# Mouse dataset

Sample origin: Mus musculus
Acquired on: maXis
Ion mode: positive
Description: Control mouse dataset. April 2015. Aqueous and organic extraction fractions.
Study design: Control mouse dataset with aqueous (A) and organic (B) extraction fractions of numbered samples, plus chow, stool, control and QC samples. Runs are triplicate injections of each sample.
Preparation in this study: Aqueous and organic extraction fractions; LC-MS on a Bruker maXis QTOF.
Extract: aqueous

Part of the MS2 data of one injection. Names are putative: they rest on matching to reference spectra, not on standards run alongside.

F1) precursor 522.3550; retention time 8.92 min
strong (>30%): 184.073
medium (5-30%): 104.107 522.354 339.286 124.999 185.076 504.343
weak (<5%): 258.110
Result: Fragments are those of a lysophosphatidylcholine. Mass fits LPC 18:1, C26H52NO7P, as [M+H]+.
Peak assignments: 522.354 = C26H53NO7P+ precursor; 504.343 = C26H51NO6P+ (H2O lost); 339.286 = C21H39O3+; 124.999 = C2H6O4P+; 104.107 = C5H14NO+

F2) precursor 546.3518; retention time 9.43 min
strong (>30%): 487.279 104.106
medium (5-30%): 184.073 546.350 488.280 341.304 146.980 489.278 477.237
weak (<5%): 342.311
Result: Tentative: LPC 18:0 (C26H54NO7P, [M+Na]+). Belongs to lysophosphatidylcholine.
Peak assignments: 546.350 = C26H54NNaO7P+ precursor; 487.279 = C23H45NaO7P+ (C3H9N lost); 341.304 = C21H41O3+; 146.980 = C2H5NaO4P+; 104.106 = C5H14NO+

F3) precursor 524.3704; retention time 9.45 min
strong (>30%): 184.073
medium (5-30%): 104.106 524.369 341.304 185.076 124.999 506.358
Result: Fragments are those of a lysophosphatidylcholine. Mass fits LPC 18:0, C26H54NO7P, as [M+H]+.
Peak assignments: 524.369 = C26H55NO7P+ precursor; 506.358 = C26H53NO6P+ (H2O lost); 341.304 = C21H41O3+; 124.999 = C2H6O4P+; 104.106 = C5H14NO+

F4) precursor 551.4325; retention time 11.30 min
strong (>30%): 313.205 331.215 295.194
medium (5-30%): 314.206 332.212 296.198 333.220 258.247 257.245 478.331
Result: Unassigned.

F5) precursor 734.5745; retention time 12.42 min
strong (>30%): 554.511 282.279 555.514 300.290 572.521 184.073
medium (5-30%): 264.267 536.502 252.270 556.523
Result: Tentative: HexCer 34:0;O4 (C40H79NO10, [M+H]+). (hexosylceramide).
Peak assignments: 572.521 = C34H70NO5+; 554.511 = C34H68NO4+; 536.502 = C34H66NO3+; 300.290 = C18H38NO2+; 282.279 = C18H36NO+; 264.267 = C18H34N+

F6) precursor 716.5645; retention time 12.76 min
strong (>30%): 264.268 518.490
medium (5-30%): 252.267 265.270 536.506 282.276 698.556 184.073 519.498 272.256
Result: Level 3: C40H77NO9 | [M+H]+ | HexCer 34:1;O3 or isomer. Compound class: hexosylceramide.
Peak assignments: 698.556 = C40H76NO8+ (H2O lost); 536.506 = C34H66NO3+; 518.490 = C34H64NO2+; 282.276 = C18H36NO+; 272.256 = C16H34NO2+; 264.268 = C18H34N+; 252.267 = C17H34N+

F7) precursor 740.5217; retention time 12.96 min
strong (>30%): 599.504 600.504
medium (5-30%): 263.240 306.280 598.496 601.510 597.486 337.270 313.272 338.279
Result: The ion is C41H75NO8P+. Class: Glycerophospholipids.
Peak assignments: 599.504 = C39H67O4+; 598.496 = C35H69NO4P+; 338.279 = C17H41NO3P+; 337.270 = C21H37O3+; 313.272 = C19H37O3+; 306.280 = C20H36NO+

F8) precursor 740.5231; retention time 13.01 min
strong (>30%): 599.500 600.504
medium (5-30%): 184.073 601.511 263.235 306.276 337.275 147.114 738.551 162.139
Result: The ion is C41H75NO8P+. Class: Glycerophospholipids.
Peak assignments: 599.500 = C39H67O4+; 263.235 = C18H31O+

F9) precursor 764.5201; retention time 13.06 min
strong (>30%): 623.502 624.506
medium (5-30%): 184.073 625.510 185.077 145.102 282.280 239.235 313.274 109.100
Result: The ion is C43H75NO8P+. Class: Glycerophospholipids.
Peak assignments: 623.502 = C41H67O4+; 313.274 = C19H37O3+; 282.280 = C18H36NO+; 239.235 = C16H31O+; 145.102 = C11H13+; 109.100 = C8H13+

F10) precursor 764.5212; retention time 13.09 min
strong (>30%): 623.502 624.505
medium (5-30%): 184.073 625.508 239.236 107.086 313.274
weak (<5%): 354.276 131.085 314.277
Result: The ion is C43H75NO8P+. Class: Glycerophospholipids.
Peak assignments: 623.502 = C41H67O4+; 313.274 = C19H37O3+; 239.236 = C16H31O+; 131.085 = C10H11+; 107.086 = C8H11+

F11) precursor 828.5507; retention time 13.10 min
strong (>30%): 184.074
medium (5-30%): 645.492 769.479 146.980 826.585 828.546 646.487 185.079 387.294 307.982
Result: The ion is C46H80NNaO8P+. Class: Glycerophospholipids. Another ion of the same compound would help confirm this.
Peak assignments: 828.546 = C46H80NNaO8P+ precursor; 769.479 = C43H71NaO8P+ (C3H9N lost); 146.980 = C2H5NaO4P+

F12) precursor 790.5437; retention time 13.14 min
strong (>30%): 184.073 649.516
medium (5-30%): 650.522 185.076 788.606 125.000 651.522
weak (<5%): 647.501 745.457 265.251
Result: Lipid PE 40:7 (C45H76NO8P, [M+H]+); chains and positions are not fixed.
Peak assignments: 649.516 = C43H69O4+; 265.251 = C18H33O+; 125.000 = C2H6O4P+

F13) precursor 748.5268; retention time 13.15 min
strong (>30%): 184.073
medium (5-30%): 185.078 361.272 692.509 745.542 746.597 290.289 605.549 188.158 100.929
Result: Tentative composition C43H75NO7P+. Class: Glycerophospholipids.
Peak assignments: 692.509 = C41H73O6P+•; 605.549 = C39H73O4+; 361.272 = C23H37O3+

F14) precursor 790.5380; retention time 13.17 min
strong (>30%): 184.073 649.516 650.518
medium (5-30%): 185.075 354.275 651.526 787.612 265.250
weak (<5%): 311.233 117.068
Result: The ion is C45H77NO8P+. Class: Glycerophospholipids.
Peak assignments: 649.516 = C43H69O4+; 311.233 = C15H36O4P+; 265.250 = C18H33O+

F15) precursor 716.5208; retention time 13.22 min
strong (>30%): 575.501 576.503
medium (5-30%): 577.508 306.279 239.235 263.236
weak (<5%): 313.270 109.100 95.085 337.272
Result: Fragments are those of a phosphatidylethanolamine. Mass fits PE 34:2, C39H74NO8P, as [M+H]+.
Peak assignments: 575.501 = C37H67O4+; 337.272 = C21H37O3+; 313.270 = C19H37O3+; 306.279 = C20H36NO+; 263.236 = C18H31O+; 239.235 = C16H31O+; 109.100 = C8H13+; 95.085 = C7H11+

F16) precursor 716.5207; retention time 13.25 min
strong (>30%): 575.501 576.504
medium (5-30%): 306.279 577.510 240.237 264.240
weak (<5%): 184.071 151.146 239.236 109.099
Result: phosphatidylethanolamine; PE 34:2; C39H74NO8P; [M+H]+.
Peak assignments: 575.501 = C37H67O4+; 306.279 = C20H36NO+; 239.236 = C16H31O+

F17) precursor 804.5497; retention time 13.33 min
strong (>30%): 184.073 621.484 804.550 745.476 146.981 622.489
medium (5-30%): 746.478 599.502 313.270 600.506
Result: The ion is C44H80NNaO8P+. Class: Glycerophospholipids.
Peak assignments: 804.550 = C44H80NNaO8P+ precursor; 745.476 = C41H71NaO8P+ (C3H9N lost); 146.981 = C2H5NaO4P+

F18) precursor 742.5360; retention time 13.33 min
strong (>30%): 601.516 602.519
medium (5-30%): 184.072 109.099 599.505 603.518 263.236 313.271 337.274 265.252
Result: The ion is C41H77NO8P+. Class: Glycerophospholipids.
Peak assignments: 601.516 = C39H69O4+; 599.505 = C39H67O4+; 337.274 = C21H37O3+; 313.271 = C19H37O3+; 265.252 = C18H33O+; 263.236 = C18H31O+

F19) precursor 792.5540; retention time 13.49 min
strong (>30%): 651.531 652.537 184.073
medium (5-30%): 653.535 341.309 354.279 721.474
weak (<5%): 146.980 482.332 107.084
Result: The ion is C45H79NO8P+. Class: Glycerophospholipids.
Peak assignments: 721.474 = C41H70O8P+ (C4H9N lost); 651.531 = C43H71O4+; 354.279 = C24H36NO+; 107.084 = C8H11+

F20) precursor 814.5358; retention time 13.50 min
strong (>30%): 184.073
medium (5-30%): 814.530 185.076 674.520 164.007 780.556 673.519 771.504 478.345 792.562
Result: The ion is C45H78NNaO8P+. Class: Glycerophospholipids. Another ion of the same compound would help confirm this.
Peak assignments: 814.530 = C45H78NNaO8P+ precursor; 164.007 = C2H8NNaO4P+

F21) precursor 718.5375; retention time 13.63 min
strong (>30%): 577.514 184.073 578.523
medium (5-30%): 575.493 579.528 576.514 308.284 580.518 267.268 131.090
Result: The ion is C39H77NO8P+. Class: Glycerophospholipids.
Peak assignments: 578.523 = C33H73NO4P+; 577.514 = C37H69O4+; 267.268 = C18H35O+

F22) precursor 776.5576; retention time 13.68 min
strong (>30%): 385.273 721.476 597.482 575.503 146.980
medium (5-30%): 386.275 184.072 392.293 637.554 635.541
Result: The ion is C45H79NO7P+. Class: Glycerophospholipids.
Peak assignments: 637.554 = C43H73O3+; 635.541 = C43H71O3+; 575.503 = C37H67O4+; 385.273 = C25H37O3+

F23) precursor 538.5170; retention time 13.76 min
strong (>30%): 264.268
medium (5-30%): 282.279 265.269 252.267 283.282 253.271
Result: ceramide; Cer 18:1;O2/16:0; C34H67NO3; [M+H]+.
Peak assignments: 282.279 = C18H36NO+; 264.268 = C18H34N+; 252.267 = C17H34N+

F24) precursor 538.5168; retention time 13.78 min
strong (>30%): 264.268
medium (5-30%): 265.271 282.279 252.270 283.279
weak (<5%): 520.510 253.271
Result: Fragments are those of a ceramide. Mass fits Cer 18:1;O2/16:0, C34H67NO3, as [M+H]+.
Peak assignments: 520.510 = C34H66NO2+ (H2O lost); 282.279 = C18H36NO+; 264.268 = C18H34N+; 252.270 = C17H34N+
